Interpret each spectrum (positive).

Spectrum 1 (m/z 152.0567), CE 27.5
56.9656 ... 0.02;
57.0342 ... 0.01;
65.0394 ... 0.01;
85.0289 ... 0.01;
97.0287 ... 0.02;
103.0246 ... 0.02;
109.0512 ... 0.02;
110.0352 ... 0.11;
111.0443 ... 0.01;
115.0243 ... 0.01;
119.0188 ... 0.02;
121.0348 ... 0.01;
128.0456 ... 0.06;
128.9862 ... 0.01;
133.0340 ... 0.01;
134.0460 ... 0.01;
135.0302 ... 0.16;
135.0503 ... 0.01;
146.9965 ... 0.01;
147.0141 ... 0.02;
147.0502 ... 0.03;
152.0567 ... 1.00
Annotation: Fragment formulas: 135.0302 C5H3N4O+, 110.0352 C4H4N3O+. Composition C5H6N5O+; not identified further.

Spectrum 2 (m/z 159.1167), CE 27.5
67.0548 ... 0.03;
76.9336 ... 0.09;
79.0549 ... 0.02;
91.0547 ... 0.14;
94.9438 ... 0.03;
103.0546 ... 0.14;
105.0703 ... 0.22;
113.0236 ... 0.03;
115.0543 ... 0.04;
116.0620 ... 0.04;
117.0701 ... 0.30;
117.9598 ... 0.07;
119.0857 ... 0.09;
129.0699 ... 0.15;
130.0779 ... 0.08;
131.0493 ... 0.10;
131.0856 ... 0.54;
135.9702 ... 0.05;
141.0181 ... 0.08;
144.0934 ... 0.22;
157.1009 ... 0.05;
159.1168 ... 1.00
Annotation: Assigned ions: 131.0856 C10H11+, 129.0699 C10H9+, 117.0701 C9H9+, 105.0703 C8H9+. Composition C12H15+; not identified further.

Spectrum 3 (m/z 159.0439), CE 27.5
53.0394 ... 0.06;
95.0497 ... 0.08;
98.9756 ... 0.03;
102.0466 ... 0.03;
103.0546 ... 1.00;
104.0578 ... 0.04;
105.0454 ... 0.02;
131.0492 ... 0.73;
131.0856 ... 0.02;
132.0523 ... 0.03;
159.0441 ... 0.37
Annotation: Fragment formulas: 131.0492 C9H7O+, 103.0546 C8H7+. Composition C10H7O2+; not identified further.
Chance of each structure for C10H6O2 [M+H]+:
- 1,4-Naphthoquinone, O=C1C=CC(=O)c2ccccc21 (0.30)
- 1,2-Naphthoquinone, O=C1C=Cc2ccccc2C1=O (0.21)
- 3-methylideneindene-1,2-dione, C=C1C(=O)C(=O)c2ccccc21 (0.03)
- none of these (0.46)

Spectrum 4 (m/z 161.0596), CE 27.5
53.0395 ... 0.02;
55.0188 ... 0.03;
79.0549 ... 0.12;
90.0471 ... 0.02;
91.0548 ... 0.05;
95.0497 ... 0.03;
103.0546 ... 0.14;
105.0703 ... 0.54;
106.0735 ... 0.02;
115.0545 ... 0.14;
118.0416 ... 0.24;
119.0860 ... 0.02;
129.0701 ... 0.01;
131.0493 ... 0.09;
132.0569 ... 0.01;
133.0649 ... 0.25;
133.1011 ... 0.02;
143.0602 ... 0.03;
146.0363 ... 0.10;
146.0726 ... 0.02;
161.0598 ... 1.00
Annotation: Fragment formulas: 133.0649 C9H9O+, 105.0703 C8H9+. Composition C10H9O2+; not identified further.

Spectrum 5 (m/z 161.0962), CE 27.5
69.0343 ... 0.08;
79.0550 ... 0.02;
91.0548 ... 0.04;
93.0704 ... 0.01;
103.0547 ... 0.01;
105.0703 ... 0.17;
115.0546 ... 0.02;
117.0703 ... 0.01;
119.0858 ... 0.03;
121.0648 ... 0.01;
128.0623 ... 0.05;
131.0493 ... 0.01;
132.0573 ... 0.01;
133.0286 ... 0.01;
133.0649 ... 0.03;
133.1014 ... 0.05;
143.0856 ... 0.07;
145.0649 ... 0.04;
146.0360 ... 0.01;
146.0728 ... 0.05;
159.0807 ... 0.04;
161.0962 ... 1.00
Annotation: Assigned ions: 143.0856 C11H11+, 133.1014 C10H13+, 105.0703 C8H9+, 69.0343 C4H5O+. Composition C11H13O+; not identified further.

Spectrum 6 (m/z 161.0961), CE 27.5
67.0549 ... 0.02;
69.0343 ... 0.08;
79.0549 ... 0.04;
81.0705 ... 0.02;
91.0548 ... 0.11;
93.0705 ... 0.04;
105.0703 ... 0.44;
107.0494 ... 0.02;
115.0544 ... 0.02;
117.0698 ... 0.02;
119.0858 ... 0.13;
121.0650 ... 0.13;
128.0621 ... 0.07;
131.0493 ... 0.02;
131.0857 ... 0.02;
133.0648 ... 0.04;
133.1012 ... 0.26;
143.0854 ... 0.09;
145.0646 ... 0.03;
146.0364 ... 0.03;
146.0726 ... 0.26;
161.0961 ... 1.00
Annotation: Peaks explained: 133.1012 C10H13+, 105.0703 C8H9+. Composition C11H13O+; not identified further.
Chance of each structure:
- 2,8-dimethyl-3,4-dihydro-2H-chromen-4-ol, Cc1cccc2c1OC(C)CC2O as [M+H-H2O]+ (0.04)
- 2,6-dimethyl-2H-chromene, Cc1ccc2c(c1)C=CC(C)O2 as [M+H]+ (0.03)
- 2,7-dimethyl-2H-chromene, Cc1ccc2c(c1)OC(C)C=C2 as [M+H]+ (0.03)
- Cc1ccc2c(c1)C(O)C(C)CO2 as [M+H-H2O]+ (in silico) (0.03)
- none of these (0.87)

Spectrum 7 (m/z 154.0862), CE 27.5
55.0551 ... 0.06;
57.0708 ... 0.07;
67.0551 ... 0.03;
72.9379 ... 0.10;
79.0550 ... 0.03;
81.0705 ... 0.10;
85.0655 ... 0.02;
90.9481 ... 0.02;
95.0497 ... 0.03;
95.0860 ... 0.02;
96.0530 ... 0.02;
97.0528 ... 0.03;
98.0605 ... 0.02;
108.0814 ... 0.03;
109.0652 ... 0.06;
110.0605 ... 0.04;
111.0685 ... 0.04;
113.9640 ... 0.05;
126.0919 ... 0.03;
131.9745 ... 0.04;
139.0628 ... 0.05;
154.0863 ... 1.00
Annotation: Fragment formulas: 109.0652 C7H9O+, 81.0705 C6H9+, 57.0708 C4H9+. Composition C8H12NO2+; not identified further.

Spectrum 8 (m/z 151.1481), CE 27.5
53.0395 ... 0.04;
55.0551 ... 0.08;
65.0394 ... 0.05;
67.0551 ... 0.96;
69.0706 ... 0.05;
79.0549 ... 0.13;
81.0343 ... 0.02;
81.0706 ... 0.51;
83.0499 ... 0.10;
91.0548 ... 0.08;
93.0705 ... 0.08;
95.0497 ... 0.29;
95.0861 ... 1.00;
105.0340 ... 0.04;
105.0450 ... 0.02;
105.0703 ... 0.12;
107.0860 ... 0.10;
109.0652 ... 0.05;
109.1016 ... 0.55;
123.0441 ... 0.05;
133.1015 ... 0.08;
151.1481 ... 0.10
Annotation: Composition C11H19+; not identified further.

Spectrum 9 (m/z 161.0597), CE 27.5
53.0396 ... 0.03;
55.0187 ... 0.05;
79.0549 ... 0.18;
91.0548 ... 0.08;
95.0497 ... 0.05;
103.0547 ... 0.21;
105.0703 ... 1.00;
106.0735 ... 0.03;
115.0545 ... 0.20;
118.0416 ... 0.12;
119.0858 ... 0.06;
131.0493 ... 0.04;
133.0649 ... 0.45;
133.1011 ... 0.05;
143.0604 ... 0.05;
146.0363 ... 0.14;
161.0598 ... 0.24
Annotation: Main product ions: 133.0649 C9H9O+, 115.0545 C9H7+, 105.0703 C8H9+, 103.0547 C8H7+. Composition C10H9O2+; not identified further.

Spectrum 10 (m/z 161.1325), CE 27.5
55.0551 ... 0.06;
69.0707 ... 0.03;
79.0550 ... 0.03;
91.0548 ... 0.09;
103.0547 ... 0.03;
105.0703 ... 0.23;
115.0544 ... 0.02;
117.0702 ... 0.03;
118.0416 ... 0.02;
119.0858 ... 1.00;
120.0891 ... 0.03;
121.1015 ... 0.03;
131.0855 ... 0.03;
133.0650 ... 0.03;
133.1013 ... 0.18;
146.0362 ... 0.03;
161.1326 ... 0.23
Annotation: Fragment formulas: 119.0858 C9H11+, 105.0703 C8H9+. Composition C12H17+; not identified further.

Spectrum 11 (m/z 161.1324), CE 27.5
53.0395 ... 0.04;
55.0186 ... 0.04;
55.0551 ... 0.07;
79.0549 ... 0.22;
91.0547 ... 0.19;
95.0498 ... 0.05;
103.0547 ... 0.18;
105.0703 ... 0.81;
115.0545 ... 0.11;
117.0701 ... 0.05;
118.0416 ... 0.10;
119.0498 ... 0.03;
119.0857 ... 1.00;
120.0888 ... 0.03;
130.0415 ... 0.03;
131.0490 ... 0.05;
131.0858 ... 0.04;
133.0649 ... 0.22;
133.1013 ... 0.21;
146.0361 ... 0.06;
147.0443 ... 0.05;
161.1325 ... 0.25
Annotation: Fragments: 133.1013 C10H13+, 119.0857 C9H11+, 105.0703 C8H9+, 103.0547 C8H7+, 91.0547 C7H7+, 79.0549 C6H7+. Composition C12H17+; not identified further.
Chance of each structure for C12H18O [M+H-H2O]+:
- 1-ethenyl-2-methyl-5-prop-1-en-2-ylcyclohex-2-en-1-ol, C=CC1(O)CC(C(=C)C)CC=C1C (0.13)
- CC1(C)C2CC=C(C3(O)CC3)C1C2 (0.07)
- 3-(6,6-dimethyl-2-bicyclo[3.1.1]hept-2-enyl)prop-2-en-1-ol, CC1(C)C2CC=C(C=CCO)C1C2 (0.04)
- 4,7-dimethyl-2,3,4,4a,5,6-hexahydronaphthalen-2-ol, CC1=CC2=CC(O)CC(C)C2CC1 (0.03)
- none of these (0.73)

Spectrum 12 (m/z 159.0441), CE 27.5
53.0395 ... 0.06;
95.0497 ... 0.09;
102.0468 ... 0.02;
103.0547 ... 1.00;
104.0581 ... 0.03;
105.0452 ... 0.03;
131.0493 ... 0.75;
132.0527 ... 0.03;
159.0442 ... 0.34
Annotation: Main product ions: 131.0493 C9H7O+, 103.0547 C8H7+. Composition C10H7O2+; not identified further.

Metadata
Species named by the depositors: Lonicera japonica
Mass spectrometer: Q Exactive
Project: Reference metabolome of Lonicera japonica, several tissues, redundant spectra removed
